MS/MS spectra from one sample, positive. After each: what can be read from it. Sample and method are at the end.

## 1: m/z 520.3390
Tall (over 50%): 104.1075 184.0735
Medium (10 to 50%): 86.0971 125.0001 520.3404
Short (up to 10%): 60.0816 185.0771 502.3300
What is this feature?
LPC 18:2, C26H50NO7P, [M+H]+; lysophosphatidylcholine by its class-specific fragments. Retention 3.4 min.
Assigned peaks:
60.0816 C3H10N+
86.0971 C5H12N+
104.1075 C5H14NO+
125.0001 C2H6O4P+
184.0735 C5H15NO4P+
502.3300 C26H49NO6P+ (H2O lost)
520.3404 C26H51NO7P+ precursor

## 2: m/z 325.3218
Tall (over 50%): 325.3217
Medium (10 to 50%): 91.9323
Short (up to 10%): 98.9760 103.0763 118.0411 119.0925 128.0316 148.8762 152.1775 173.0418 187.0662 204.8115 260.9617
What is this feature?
Not annotated. Retention 3.5 min.

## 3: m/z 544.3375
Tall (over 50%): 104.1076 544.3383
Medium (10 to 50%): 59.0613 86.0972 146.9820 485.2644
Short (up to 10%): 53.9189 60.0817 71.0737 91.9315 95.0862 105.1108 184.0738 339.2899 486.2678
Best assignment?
[M+Na]+ of LPC 18:1, C26H52NO7P; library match, given at the level the spectrum supports. (lysophosphatidylcholine). Retention 4.1 min.
Assigned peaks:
86.0972 C5H12N+
95.0862 C7H11+
104.1076 C5H14NO+
146.9820 C2H5NaO4P+
485.2644 C23H43NaO7P+ (C3H9N lost)
544.3383 C26H52NNaO7P+ precursor

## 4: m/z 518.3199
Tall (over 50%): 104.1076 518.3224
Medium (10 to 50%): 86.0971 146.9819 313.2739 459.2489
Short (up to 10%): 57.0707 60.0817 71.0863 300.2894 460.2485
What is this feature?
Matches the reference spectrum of LPC 16:0: C24H50NO7P, ion [M+Na]+. (lysophosphatidylcholine). Retention 4.2 min.
Assigned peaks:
57.0707 C4H9+
60.0817 C3H10N+
71.0863 C5H11+
86.0971 C5H12N+
104.1076 C5H14NO+
146.9819 C2H5NaO4P+
313.2739 C19H37O3+
459.2489 C21H41NaO7P+ (C3H9N lost)
460.2485 C20H40NNaO7P+ (C4H10 lost)
518.3224 C24H50NNaO7P+ precursor

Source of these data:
Source: Homo sapiens
Mass spectrometer: Q-Exactive
Preparation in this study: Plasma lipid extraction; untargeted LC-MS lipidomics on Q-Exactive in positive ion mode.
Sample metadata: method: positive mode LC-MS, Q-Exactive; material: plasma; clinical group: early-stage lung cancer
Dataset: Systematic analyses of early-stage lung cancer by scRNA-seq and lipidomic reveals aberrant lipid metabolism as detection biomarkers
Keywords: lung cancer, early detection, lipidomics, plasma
